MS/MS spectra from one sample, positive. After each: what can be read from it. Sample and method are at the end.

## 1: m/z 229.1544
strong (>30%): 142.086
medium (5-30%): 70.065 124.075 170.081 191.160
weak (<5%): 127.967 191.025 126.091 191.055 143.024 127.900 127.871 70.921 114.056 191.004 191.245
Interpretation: Ion C11H21N2O3+, likely [M+H]+ of C11H20N2O3; structure open. Class: Carboxylic acids and derivatives. Retention 1.5 min.
Fragment ions: 70.065 C4H8N+; 124.075 C7H10NO+; 142.086 C7H12NO2+; 170.081 C8H12NO3+

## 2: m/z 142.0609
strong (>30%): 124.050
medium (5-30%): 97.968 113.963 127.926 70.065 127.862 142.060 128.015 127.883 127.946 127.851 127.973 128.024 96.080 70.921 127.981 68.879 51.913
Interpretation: Ion C5H8N3O2+, likely [M+H]+ of C5H7N3O2; structure open. Retention 1.6 min.
Fragment ions: 70.065 C4H8N+; 124.050 C5H6N3O+; 142.060 C5H8N3O2+ precursor

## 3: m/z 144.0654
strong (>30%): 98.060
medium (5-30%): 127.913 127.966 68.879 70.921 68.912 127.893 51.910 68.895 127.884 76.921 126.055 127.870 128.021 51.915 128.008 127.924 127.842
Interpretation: Ion C6H10NO3+, likely [M+H]+ of C6H9NO3; structure open. Retention 1.7 min.
Fragment ions: 98.060 C5H8NO+; 126.055 C6H8NO2+

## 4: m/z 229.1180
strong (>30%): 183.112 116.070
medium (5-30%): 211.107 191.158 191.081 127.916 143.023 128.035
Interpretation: Ion C10H17N2O4+, likely [M+H]+ of C10H16N2O4; structure open. Class: Carboxylic acids and derivatives. Retention 3.9 min.
Possible structures for C10H16N2O4 [M+H]+ (probability): Pyroglutamylvaline, CC(C)C(NC(=O)C1CCC(=O)N1)C(=O)O, p=29%; 3-(3,6-dioxo-5-propan-2-ylpiperazin-2-yl)propanoic acid, CC(C)C1NC(=O)C(CCC(=O)O)NC1=O, p=11%; something else, p=60%
Fragment ions: 116.070 C5H10NO2+; 183.112 C9H15N2O2+; 211.107 C10H15N2O3+

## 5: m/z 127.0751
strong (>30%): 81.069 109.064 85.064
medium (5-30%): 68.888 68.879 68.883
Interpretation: Ion C7H11O2+, likely [M+H]+ of C7H10O2; structure open. Retention 4.2 min.
Possible structures for C7H10O2 [M+H]+ (probability): CC1CC(C)C(=O)C1=O, p=30%; 1-Cyclohexene-1-carboxylic acid, O=C(O)C1=CCCCC1, p=11%; 3,4-Dimethyl-1,2-cyclopentanedione, CC1CC(=O)C(=O)C1C, p=5%; 3-Methyl-1,2-cyclohexanedione, CC1CCCC(=O)C1=O, p=5%; 3,3-dimethylcyclopentane-1,2-dione, CC1(C)CCC(=O)C1=O, p=3%; something else, p=46%
Fragment ions: 81.069 C6H9+; 85.064 C5H9O+; 109.064 C7H9O+

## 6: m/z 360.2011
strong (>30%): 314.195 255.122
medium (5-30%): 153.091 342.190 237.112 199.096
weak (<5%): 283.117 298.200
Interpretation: Ion C17H30NO7+, likely [M+H]+ of C17H29NO7; structure open. Retention 4.2 min.
Fragment ions: 153.091 C9H13O2+; 199.096 C10H15O4+; 255.122 C13H19O5+; 283.117 C14H19O6+; 314.195 C16H28NO5+; 342.190 C17H28NO6+

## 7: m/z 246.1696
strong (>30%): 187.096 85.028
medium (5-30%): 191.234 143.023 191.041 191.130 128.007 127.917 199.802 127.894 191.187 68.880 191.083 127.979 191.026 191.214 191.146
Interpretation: The ion is C12H24NO4+. Retention 4.6 min.
Fragment ions: 85.028 C4H5O2+; 187.096 C9H15O4+; 191.130 C12H17NO+•

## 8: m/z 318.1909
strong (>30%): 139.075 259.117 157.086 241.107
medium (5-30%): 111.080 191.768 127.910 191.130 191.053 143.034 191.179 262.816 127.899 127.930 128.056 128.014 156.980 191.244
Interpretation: The ion is C15H28NO6+. Class: Fatty Acyls. Retention 4.7 min.
Fragment ions: 111.080 C7H11O+; 139.075 C8H11O2+; 157.086 C8H13O3+; 191.179 C14H23+; 241.107 C12H17O5+; 259.117 C12H19O6+

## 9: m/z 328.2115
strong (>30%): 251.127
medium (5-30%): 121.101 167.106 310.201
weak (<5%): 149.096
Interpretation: The ion is C17H30NO5+. Another ion of the same compound would help confirm this. Retention 4.7 min.
Fragment ions: 121.101 C9H13+; 167.106 C10H15O2+; 251.127 C14H19O4+; 310.201 C17H28NO4+

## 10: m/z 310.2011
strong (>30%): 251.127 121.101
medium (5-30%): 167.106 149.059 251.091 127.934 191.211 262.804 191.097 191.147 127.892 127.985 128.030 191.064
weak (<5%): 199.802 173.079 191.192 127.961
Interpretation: The ion is C17H28NO4+. Retention 4.7 min.
Fragment ions: 121.101 C9H13+; 149.059 C9H9O2+; 167.106 C10H15O2+; 251.127 C14H19O4+

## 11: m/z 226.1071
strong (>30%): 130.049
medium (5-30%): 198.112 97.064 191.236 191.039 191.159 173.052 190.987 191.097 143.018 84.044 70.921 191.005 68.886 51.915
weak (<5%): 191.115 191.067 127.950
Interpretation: The ion is C11H16NO4+. Class: Carboxylic acids and derivatives. Retention 4.8 min.
Fragment ions: 84.044 C4H6NO+; 97.064 C6H9O+; 130.049 C5H8NO3+; 198.112 C10H16NO3+

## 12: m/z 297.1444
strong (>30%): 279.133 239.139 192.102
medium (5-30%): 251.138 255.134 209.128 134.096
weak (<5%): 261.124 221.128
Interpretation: Ion C14H21N2O5+, likely [M+H]+ of C14H20N2O5; structure open. Class: Carboxylic acids and derivatives. Retention 5.6 min.
Fragment ions: 134.096 C9H12N+; 192.102 C11H14NO2+; 209.128 C11H17N2O2+; 239.139 C12H19N2O3+; 251.138 C13H19N2O3+; 255.134 C12H19N2O4+; 279.133 C14H19N2O4+

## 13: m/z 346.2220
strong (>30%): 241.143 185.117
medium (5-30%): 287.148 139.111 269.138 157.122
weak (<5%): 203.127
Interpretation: Ion C17H32NO6+, likely [M+NH4]+ of C17H28O6; structure open. Retention 5.8 min.
Fragment ions: 139.111 C9H15O+; 157.122 C9H17O2+; 185.117 C10H17O3+; 203.127 C10H19O4+; 241.143 C13H21O4+; 269.138 C14H21O5+; 287.148 C14H23O6+

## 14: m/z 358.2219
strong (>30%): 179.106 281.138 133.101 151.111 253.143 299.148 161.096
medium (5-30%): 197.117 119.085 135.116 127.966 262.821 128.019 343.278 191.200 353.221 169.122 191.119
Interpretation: The ion is C18H32NO6+. Retention 6.1 min.
Fragment ions: 119.085 C9H11+; 133.101 C10H13+; 135.116 C10H15+; 151.111 C10H15O+; 161.096 C11H13O+; 169.122 C10H17O2+; 179.106 C11H15O2+; 197.117 C11H17O3+; 253.143 C14H21O4+; 281.138 C15H21O5+; 299.148 C15H23O6+

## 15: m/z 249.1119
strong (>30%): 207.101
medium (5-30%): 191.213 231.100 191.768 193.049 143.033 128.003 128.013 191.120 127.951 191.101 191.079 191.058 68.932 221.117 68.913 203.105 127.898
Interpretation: The ion is C14H17O4+. Retention 6.2 min.
Possible structures for C14H16O4 [M+H]+ (probability): Antrocamphin B, COc1cc(OC)c(OC)c(C)c1C#CC(C)=O, p=8%; Sorbicillinol, CC=CC=CC(=O)C1=CC(C)(O)C(=O)C(C)=C1O, p=3%; something else, p=89%
Fragment ions: 193.049 C10H9O4+; 203.105 C13H15O2+; 207.101 C12H15O3+; 221.117 C13H17O3+; 231.100 C14H15O3+

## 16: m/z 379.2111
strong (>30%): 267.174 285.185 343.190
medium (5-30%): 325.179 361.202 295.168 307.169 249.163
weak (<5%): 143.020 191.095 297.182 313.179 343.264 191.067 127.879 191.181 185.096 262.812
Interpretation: Ion C21H31O6+, likely [M+H]+ of C21H30O6; structure open. Class: Steroids and steroid derivatives. Retention 6.4 min.
Possible structures for C21H30O6 [M+H]+ (probability): 6-beta-Hydroxycortisol, CC12CCC(=O)C=C1C(O)CC1C2C(O)CC2(C)C1CCC2(O)C(=O)CO, p=24%; 18-hydroxycortisol, CC12CCC(=O)C=C1CCC1C2C(O)CC2(CO)C1CCC2(O)C(=O)CO, p=17%; CC12C=CC(=O)CC1(O)CCC1C2C(O)CC2(C)C1CCC2(O)C(=O)CO, p=8%; CC12CCC(=O)C=C1CC(O)C1C2C(O)CC2(C)C1CCC2(O)C(=O)CO, p=7%; CC12CCC(=O)C=C1CCC1C2C(O)CC2(C)C1CCC2(O)C(=O)C(O)O, p=5%; something else, p=39%
Fragment ions: 249.163 C19H21+; 267.174 C19H23O+; 285.185 C19H25O2+; 295.168 C20H23O2+; 307.169 C21H23O2+; 325.179 C21H25O3+; 343.190 C21H27O4+

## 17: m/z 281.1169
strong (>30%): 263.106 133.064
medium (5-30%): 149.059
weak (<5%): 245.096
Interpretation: The ion is C18H17O3+. Class: Furanoid lignans. Retention 6.8 min.
Possible structures for C18H18O4 [M+H-H2O]+ (probability): Enterolactone, O=C1OCC(Cc2cccc(O)c2)C1Cc1cccc(O)c1, p=30%; something else, p=70%
Fragment ions: 133.064 C9H9O+; 149.059 C9H9O2+; 245.096 C18H13O+; 263.106 C18H15O2+

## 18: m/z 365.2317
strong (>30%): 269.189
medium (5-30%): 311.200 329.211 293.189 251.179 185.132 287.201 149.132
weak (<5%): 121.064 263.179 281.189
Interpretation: The ion is C21H33O5+. Class: Steroids and steroid derivatives. Retention 6.9 min.
Fragment ions: 121.064 C8H9O+; 149.132 C11H17+; 185.132 C14H17+; 251.179 C19H23+; 269.189 C19H25O+; 287.201 C19H27O2+; 293.189 C21H25O+; 311.200 C21H27O2+; 329.211 C21H29O3+

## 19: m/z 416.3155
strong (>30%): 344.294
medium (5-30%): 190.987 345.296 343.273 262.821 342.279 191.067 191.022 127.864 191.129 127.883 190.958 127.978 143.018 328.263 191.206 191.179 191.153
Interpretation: The ion is C26H42NO3+. Retention 6.9 min.
Fragment ions: 191.129 C12H17NO+•; 191.179 C14H23+; 328.263 C22H34NO+; 342.279 C23H36NO+; 344.294 C23H38NO+

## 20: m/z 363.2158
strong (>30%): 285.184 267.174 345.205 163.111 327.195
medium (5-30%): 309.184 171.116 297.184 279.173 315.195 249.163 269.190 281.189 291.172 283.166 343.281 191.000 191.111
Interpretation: The ion is C21H31O5+. Class: Steroids and steroid derivatives. Retention 6.9 min.
Fragment ions: 163.111 C11H15O+; 171.116 C13H15+; 249.163 C19H21+; 267.174 C19H23O+; 269.190 C19H25O+; 279.173 C20H23O+; 281.189 C20H25O+; 285.184 C19H25O2+; 297.184 C20H25O2+; 309.184 C21H25O2+; 315.195 C20H27O3+; 327.195 C21H27O3+; 345.205 C21H29O4+

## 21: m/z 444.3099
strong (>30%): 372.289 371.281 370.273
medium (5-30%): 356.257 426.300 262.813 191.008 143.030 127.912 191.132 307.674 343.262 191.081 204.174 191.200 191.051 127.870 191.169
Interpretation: The ion is C27H42NO4+. Retention 7.1 min.
Fragment ions: 204.174 C14H22N+; 343.262 C23H35O2+; 356.257 C23H34NO2+; 370.273 C24H36NO2+; 371.281 C24H37NO2+•; 372.289 C24H38NO2+; 426.300 C27H40NO3+

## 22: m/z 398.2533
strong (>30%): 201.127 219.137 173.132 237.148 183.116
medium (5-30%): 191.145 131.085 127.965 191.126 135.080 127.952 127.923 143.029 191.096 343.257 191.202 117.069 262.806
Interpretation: The ion is C21H36NO6+. Class: Fatty Acyls. Retention 7.2 min.
Fragment ions: 117.069 C9H9+; 131.085 C10H11+; 135.080 C9H11O+; 173.132 C13H17+; 183.116 C14H15+; 201.127 C14H17O+; 219.137 C14H19O2+; 237.148 C14H21O3+

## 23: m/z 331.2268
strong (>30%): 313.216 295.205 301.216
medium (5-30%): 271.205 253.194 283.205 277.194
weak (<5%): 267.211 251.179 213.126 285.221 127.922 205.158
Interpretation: The ion is C21H31O3+. Retention 7.2 min.
Fragment ions: 253.194 C19H25+; 267.211 C20H27+; 271.205 C19H27O+; 277.194 C21H25+; 283.205 C20H27O+; 295.205 C21H27O+; 301.216 C20H29O2+; 313.216 C21H29O2+

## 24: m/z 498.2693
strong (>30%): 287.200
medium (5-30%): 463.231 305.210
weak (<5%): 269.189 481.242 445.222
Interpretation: Ion C25H40NO9+, likely [M+NH4]+ of C25H36O9; structure open. Class: Steroids and steroid derivatives. Retention 7.7 min.
Possible structures for C25H36O9 [M+NH4]+ (probability): 11-Oxo-androsterone glucuronide, CC12CC(=O)C3C(CCC4CC(OC5OC(C(=O)O)C(O)C(O)C5O)CCC43C)C1CCC2=O, p=31%; something else, p=69%
Fragment ions: 269.189 C19H25O+; 287.200 C19H27O2+; 305.210 C19H29O3+; 463.231 C25H35O8+

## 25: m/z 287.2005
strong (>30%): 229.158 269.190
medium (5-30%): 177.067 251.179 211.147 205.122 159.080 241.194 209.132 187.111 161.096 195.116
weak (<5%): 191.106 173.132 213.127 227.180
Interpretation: The ion is C19H27O2+. Possibly formed in the source. Co-elutes with scan 24, which gives this ion as a fragment: possibly formed in the source. Retention 7.7 min.
Fragment ions: 159.080 C11H11O+; 161.096 C11H13O+; 187.111 C13H15O+; 205.122 C13H17O2+; 209.132 C16H17+; 211.147 C16H19+; 229.158 C16H21O+; 241.194 C18H25+; 251.179 C19H23+; 269.190 C19H25O+

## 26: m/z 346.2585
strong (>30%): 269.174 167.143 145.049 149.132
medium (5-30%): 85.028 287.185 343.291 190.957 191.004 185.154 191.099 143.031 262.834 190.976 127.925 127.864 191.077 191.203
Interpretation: The ion is C18H36NO5+. Class: Fatty Acyls. Retention 7.8 min.
Fragment ions: 85.028 C4H5O2+; 145.049 C6H9O4+; 149.132 C11H17+; 167.143 C11H19O+; 185.154 C11H21O2+; 269.174 C15H25O4+; 287.185 C15H27O5+

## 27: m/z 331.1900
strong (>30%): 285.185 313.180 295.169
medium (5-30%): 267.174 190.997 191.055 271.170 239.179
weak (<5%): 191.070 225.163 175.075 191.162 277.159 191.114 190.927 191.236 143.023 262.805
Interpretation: Ion C20H27O4+, likely [M+H]+ of C20H26O4; structure open. Retention 8.2 min.
Fragment ions: 175.075 C11H11O2+; 191.070 C11H11O3+; 225.163 C17H21+; 239.179 C18H23+; 267.174 C19H23O+; 285.185 C19H25O2+; 295.169 C20H23O2+; 313.180 C20H25O3+

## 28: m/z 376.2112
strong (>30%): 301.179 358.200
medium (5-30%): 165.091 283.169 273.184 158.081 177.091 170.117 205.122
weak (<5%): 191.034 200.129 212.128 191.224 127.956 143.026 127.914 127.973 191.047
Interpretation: Ion C21H30NO5+, likely [M+H]+ of C21H29NO5; structure open. Retention 8.5 min.
Fragment ions: 158.081 C7H12NO3+; 165.091 C10H13O2+; 170.117 C9H16NO2+; 177.091 C11H13O2+; 191.034 C10H7O4+; 205.122 C13H17O2+; 212.128 C11H18NO3+; 273.184 C18H25O2+; 283.169 C19H23O2+; 301.179 C19H25O3+; 358.200 C21H28NO4+

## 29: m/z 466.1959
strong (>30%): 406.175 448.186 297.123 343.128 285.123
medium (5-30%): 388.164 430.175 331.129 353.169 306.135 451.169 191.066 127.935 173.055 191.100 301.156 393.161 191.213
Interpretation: Ion C25H28N3O6+, likely [M+H]+ of C25H27N3O6; structure open. Class: Tetrapyrroles and derivatives. Retention 8.5 min.
Possible structures for C25H27N3O6 [M+H]+ (probability): Uroerythrin, C=CC1=C(C)C(=O)N=C1C=c1[nH]c(=Cc2[nH]c(O)c(C)c2CCC(=O)O)c(CCC(=O)O)c1C, p=25%; C=CC1=C(C)C(=Cc2[nH]c(C=C3NC(=O)C(C)=C3CCC(=O)O)c(CCC(=O)O)c2C)NC1=O, p=23%; something else, p=52%
Fragment ions: 173.055 C6H9N2O4+; 191.066 C6H11N2O5+; 285.123 C16H17N2O3+; 297.123 C17H17N2O3+; 306.135 C19H18N2O2+•; 331.129 C17H19N2O5+; 343.128 C18H19N2O5+; 388.164 C23H22N3O3+; 406.175 C23H24N3O4+; 430.175 C25H24N3O4+; 448.186 C25H26N3O5+

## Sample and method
Sample origin: Homo sapiens
Acquired on: LTQ Orbitrap
Material: urine
Time: 60 min
Treatment: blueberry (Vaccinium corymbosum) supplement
Method: positive ionization, DDA, LTQ Orbitrap
Dataset: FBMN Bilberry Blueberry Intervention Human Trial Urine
